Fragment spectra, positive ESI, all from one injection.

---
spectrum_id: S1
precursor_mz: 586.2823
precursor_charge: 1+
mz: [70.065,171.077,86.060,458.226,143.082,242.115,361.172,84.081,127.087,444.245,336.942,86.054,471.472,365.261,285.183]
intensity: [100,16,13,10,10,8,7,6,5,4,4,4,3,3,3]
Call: Ion C24H40N7O10+, likely [M+H]+ of C24H39N7O10; structure open. Class: Polypeptides. Estimated probability 0.96. RT 10.4 min. CE 50.
Annotated peaks: m/z 70.065 C4H8N+; m/z 84.081 C5H10N+; m/z 86.060 C4H8NO+; m/z 127.087 C6H11N2O+; m/z 143.082 C6H11N2O2+; m/z 171.077 C7H11N2O3+; m/z 242.115 C11H12N7+; m/z 361.172 C14H25N4O7+

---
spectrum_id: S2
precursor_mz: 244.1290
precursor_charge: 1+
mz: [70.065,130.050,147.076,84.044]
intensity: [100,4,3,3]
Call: Composition C10H18N3O4+; not identified further. Class: Carboxylic acids and derivatives. Estimated probability 0.99. RT 10.3 min. CE 50.
Annotated peaks: m/z 70.065 C4H8N+ (C6H10N2O4 lost)

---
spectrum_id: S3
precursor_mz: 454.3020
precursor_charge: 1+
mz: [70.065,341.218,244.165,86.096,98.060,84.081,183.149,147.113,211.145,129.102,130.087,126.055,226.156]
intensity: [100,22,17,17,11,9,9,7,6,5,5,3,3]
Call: Ion C22H40N5O5+, likely [M+H]+ of C22H39N5O5; structure open. Class: Polypeptides. Estimated probability 1.00. RT 10.3 min. CE 50.
Chance of each structure for C22H39N5O5 [M+H]+: CCC(C)C(N)C(=O)N1CCCC1C(=O)N1CCCC1C(=O)NC(CCCCN)C(=O)O (in silico), p=20%; something else, p=80%
Annotated peaks: m/z 70.065 C4H8N+; m/z 84.081 C5H10N+; m/z 86.096 C5H12N+; m/z 98.060 C5H8NO+; m/z 129.102 C6H13N2O+; m/z 130.087 C6H12NO2+; m/z 147.113 C6H15N2O2+; m/z 183.149 C10H19N2O+; m/z 211.145 C11H19N2O2+; m/z 244.165 C11H22N3O3+; m/z 341.218 C16H29N4O4+ (C6H11NO lost)

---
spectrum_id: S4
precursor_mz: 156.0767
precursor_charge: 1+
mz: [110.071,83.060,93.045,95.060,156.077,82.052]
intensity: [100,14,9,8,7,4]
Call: [M+H]+ of histidine (C6H9N3O2); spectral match. NC(Cc1cnc[nH]1)C(=O)O. Belongs to Carboxylic acids and derivatives. RT 10.4 min. CE 50.
Annotated peaks: m/z 83.060 C4H7N2+ (C2H3NO2 lost); m/z 93.045 C5H5N2+ (CH5NO2 lost); m/z 95.060 C5H7N2+ (CH3NO2 lost); m/z 110.071 C5H8N3+ histidine immonium; m/z 156.077 C6H10N3O2+ precursor

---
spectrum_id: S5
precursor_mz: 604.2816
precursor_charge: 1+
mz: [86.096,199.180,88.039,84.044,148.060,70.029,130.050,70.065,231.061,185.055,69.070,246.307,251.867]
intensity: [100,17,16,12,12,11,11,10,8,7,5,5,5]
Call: Composition C25H42N5O12+; not identified further. Class: Polypeptides. Estimated probability 1.00. RT 10.4 min. CE 50.
Annotated peaks: m/z 69.070 C5H9+; m/z 70.029 C3H4NO+; m/z 70.065 C4H8N+; m/z 84.044 C4H6NO+; m/z 86.096 C5H12N+; m/z 88.039 C3H6NO2+; m/z 130.050 C5H8NO3+; m/z 148.060 C5H10NO4+; m/z 185.055 C7H9N2O4+; m/z 199.180 C11H23N2O+; m/z 231.061 C8H11N2O6+

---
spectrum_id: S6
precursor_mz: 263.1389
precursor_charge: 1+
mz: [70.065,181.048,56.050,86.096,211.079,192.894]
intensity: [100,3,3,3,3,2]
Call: Composition C14H19N2O3+; not identified further. May be an in-source fragment. Estimated probability 0.99. RT 10.4 min. CE 50.
Annotated peaks: m/z 70.065 C4H8N+ (C10H11NO3 lost)

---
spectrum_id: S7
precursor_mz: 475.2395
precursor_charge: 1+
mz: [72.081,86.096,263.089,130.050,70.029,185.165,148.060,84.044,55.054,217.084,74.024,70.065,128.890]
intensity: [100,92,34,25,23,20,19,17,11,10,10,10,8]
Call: Ion C20H35N4O9+, likely [M+H]+ of C20H34N4O9; structure open. Class: Polypeptides. Estimated probability 1.00. RT 10.4 min. CE 50.
Annotated peaks: m/z 55.054 C4H7+; m/z 70.029 C3H4NO+; m/z 70.065 C4H8N+; m/z 72.081 C4H10N+; m/z 74.024 C2H4NO2+; m/z 84.044 C4H6NO+; m/z 86.096 C5H12N+; m/z 130.050 C5H8NO3+; m/z 148.060 C5H10NO4+; m/z 185.165 C10H21N2O+; m/z 217.084 C11H11N3O2+•

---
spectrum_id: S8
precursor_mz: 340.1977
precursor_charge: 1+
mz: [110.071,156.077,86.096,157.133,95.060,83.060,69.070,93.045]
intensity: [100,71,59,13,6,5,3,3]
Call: Ion C15H26N5O4+, likely [M+H]+ of C15H25N5O4; structure open. Class: Polypeptides. Estimated probability 1.00. RT 10.3 min. CE 50.
Chance of each structure for C15H25N5O4 [M+H]+: CCC(C)C(NC(=O)C(C)N)C(=O)NC(Cc1cnc[nH]1)C(=O)O, p=46%; CC(C)CC(NC(=O)C(C)N)C(=O)NC(Cc1cnc[nH]1)C(=O)O, p=5%; something else, p=49%
Annotated peaks: m/z 83.060 C4H7N2+; m/z 86.096 C5H12N+; m/z 95.060 C5H7N2+; m/z 110.071 C5H8N3+; m/z 156.077 C6H10N3O2+ (C9H16N2O2 lost); m/z 157.133 C8H17N2O+ (C7H9N3O3 lost)

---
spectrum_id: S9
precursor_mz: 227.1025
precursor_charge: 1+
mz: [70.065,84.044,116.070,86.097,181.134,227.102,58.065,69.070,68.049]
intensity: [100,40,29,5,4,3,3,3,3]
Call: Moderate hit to PyroGlu-Pro, O=C(C1CCC(=O)N1)N1CCCC1C(=O)O; C10H14N2O4 as [M+H]+. The formula is firmer than the structure. Class: Organic acids and derivatives / Carboxylic acids and derivatives. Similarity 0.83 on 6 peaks. RT 10.3 min. CE 50.
Annotated peaks: m/z 70.065 C4H8N+ (C6H7NO4 lost); m/z 84.044 C4H6NO+ (C6H9NO3 lost); m/z 86.097 C5H12N+ (C5H3NO4 lost); m/z 116.070 C5H10NO2+ (C5H5NO2 lost); m/z 227.102 C10H15N2O4+ precursor

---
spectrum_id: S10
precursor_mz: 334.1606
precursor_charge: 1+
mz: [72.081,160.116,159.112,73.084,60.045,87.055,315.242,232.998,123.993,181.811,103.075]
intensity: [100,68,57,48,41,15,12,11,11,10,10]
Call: Ion C13H24N3O7+, likely [M+H]+ of C13H23N3O7; structure open. Estimated probability 0.98. RT 10.3 min. CE 50.
Chance of each structure for C13H23N3O7 [M+H]+: Ser-Val-Glu, CC(C)C(NC(=O)C(N)CO)C(=O)NC(CCC(=O)O)C(=O)O, p=48%; Val-Ser-Glu, CC(C)C(N)C(=O)NC(CO)C(=O)NC(CCC(=O)O)C(=O)O, p=4%; something else, p=48%
Annotated peaks: m/z 60.045 C2H6NO+; m/z 72.081 C4H10N+; m/z 87.055 C3H7N2O+; m/z 103.075 C5H11O2+; m/z 159.112 C7H15N2O2+ (C6H9NO5 lost)

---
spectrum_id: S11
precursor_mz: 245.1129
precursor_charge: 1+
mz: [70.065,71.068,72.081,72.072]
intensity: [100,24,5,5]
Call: Composition C10H17N2O5+; not identified further. Class: Carboxylic acids and derivatives. Estimated probability 0.93. RT 10.4 min. CE 50.
Chance of each structure for C10H16N2O5 [M+H]+: Prolylglutamic acid, O=C(O)CCC(NC(=O)C1CCCN1)C(=O)O, p=27%; something else, p=73%
Annotated peaks: m/z 70.065 C4H8N+ (C6H9NO5 lost); m/z 72.081 C4H10N+ (C6H7NO5 lost)

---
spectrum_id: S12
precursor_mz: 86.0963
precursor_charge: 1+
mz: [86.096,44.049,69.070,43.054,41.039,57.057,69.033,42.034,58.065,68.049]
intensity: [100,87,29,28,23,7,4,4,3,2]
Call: Composition C5H12N+; not identified further. Estimated probability 1.00. RT 10.3 min. CE 50.
Annotated peaks: m/z 41.039 C3H5+ (C2H7N lost); m/z 42.034 C2H4N+ (C3H8 lost); m/z 43.054 C3H7+ (C2H5N lost); m/z 44.049 C2H6N+ (C3H6 lost); m/z 69.070 C5H9+ (NH3 lost); m/z 86.096 C5H12N+ precursor

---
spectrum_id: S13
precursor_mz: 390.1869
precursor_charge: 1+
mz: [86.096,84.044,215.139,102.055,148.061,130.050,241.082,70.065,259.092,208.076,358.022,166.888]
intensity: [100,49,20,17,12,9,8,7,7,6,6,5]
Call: Ion C16H28N3O8+, likely [M+H]+ of C16H27N3O8; structure open. Class: Carboxylic acids and derivatives. Estimated probability 0.98. RT 10.3 min. CE 50.
Chance of each structure for C16H27N3O8 [M+H]+: Leu-Glu-Glu, CC(C)CC(N)C(=O)NC(CCC(=O)O)C(=O)NC(CCC(=O)O)C(=O)O, p=12%; Ile-Glu-Glu, CCC(C)C(N)C(=O)NC(CCC(=O)O)C(=O)NC(CCC(=O)O)C(=O)O, p=10%; something else, p=78%
Annotated peaks: m/z 70.065 C4H8N+; m/z 84.044 C4H6NO+; m/z 86.096 C5H12N+; m/z 102.055 C4H8NO2+; m/z 130.050 C5H8NO3+; m/z 148.061 C5H10NO4+; m/z 208.076 C14H10NO+ (C2H18N2O7 lost); m/z 215.139 C10H19N2O3+ (C6H9NO5 lost); m/z 241.082 C10H13N2O5+ (C6H15NO3 lost); m/z 259.092 C10H15N2O6+ (C6H13NO2 lost)

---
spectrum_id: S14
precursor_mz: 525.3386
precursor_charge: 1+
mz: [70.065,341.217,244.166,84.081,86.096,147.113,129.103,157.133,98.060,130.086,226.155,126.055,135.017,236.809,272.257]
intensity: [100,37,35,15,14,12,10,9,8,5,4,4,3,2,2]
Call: Ion C25H45N6O6+, likely [M+H]+ of C25H44N6O6; structure open. Class: Polypeptides. Estimated probability 1.00. RT 10.3 min. CE 50.
Chance of each structure for C25H44N6O6 [M+H]+: CCC(C)C(NC(=O)C(C)N)C(=O)N1CCCC1C(=O)N1CCCC1C(=O)NC(CCCCN)C(=O)O (in silico), p=15%; CC(C)CC(NC(=O)C(C)N)C(=O)N1CCCC1C(=O)N1CCCC1C(=O)NC(CCCCN)C(=O)O (in silico), p=9%; something else, p=76%
Annotated peaks: m/z 70.065 C4H8N+; m/z 84.081 C5H10N+; m/z 86.096 C5H12N+; m/z 98.060 C5H8NO+; m/z 126.055 C6H8NO2+; m/z 129.103 C6H13N2O+; m/z 130.086 C6H12NO2+; m/z 147.113 C6H15N2O2+; m/z 157.133 C8H17N2O+; m/z 226.155 C11H20N3O2+; m/z 244.166 C11H22N3O3+; m/z 341.217 C16H29N4O4+ (C9H16N2O2 lost)

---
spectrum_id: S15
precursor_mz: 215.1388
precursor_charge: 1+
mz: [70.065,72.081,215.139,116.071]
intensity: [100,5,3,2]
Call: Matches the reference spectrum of H-Pro-Val-OH. Formula C10H18N2O3, ion [M+H]+, structure CC(C)C(NC(=O)C1CCCN1)C(=O)O. Regioisomers cannot be ruled out by MS2. Class: Organic acids and derivatives / Carboxylic acids and derivatives. Possibly an in-source product of S13. RT 10.3 min. CE 50.
Annotated peaks: m/z 70.065 C4H8N+ pyrrolinium (proline/pyrrolidine immonium); m/z 72.081 C4H10N+ valine immonium; m/z 116.071 C5H10NO2+ (C5H9NO lost); m/z 215.139 C10H19N2O3+ precursor

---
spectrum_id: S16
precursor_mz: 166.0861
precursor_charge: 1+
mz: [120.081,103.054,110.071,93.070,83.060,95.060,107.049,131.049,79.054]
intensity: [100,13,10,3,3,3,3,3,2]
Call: Composition C9H12NO2+; not identified further. Class: Carboxylic acids and derivatives. May be an in-source fragment. Estimated probability 1.00. RT 10.4 min. CE 50.
Annotated peaks: m/z 103.054 C8H7+ (CH5NO2 lost); m/z 120.081 C8H10N+ (CH2O2 lost)

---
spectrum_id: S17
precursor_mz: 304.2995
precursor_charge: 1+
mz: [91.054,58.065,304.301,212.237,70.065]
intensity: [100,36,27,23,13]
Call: Benzododecinium, CCCCCCCCCCCC[N+](C)(C)Cc1ccccc1 or a close isomer (C21H38N, [M]+). Class: Benzene and substituted derivatives. Estimated probability 0.97. RT 10.4 min. CE 50.
Chance of each structure for C21H38N [M]+: Benzododecinium, CCCCCCCCCCCC[N+](C)(C)Cc1ccccc1, p=97%; something else, p=3%
Annotated peaks: m/z 58.065 C3H8N+; m/z 70.065 C4H8N+; m/z 91.054 C7H7+; m/z 212.237 C14H30N+ (C7H8 lost); m/z 304.301 C21H38N+ precursor

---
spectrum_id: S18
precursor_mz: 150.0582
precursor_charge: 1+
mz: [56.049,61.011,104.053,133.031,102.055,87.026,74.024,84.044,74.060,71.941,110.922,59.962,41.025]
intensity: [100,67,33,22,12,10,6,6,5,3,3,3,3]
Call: Level 2: Methionine | C5H11NO2S | [M+H]+ | CSCCC(N)C(=O)O. (Carboxylic acids and derivatives). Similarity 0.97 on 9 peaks. RT 10.4 min. CE 50.
Annotated peaks: m/z 56.049 C3H6N+ (C2H6O2S lost); m/z 61.011 C2H5S+ (C3H7NO2 lost); m/z 74.024 C2H4NO2+ (C3H8S lost); m/z 74.060 C3H8NO+ (C2H4OS lost); m/z 84.044 C4H6NO+ (CH6OS lost); m/z 87.026 C4H7S+ (CH5NO2 lost); m/z 102.055 C4H8NO2+ (CH4S lost); m/z 104.053 C4H10NS+ (CH2O2 lost); m/z 133.031 C5H9O2S+ (NH3 lost)

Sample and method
Species: Escherichia coli
Mass spectrometer: Thermo Orbitrap Exploris 240
Time: 2 h
Strain: clinical isolate
Material: culture supernatant
Treatment: untreated growth control
Data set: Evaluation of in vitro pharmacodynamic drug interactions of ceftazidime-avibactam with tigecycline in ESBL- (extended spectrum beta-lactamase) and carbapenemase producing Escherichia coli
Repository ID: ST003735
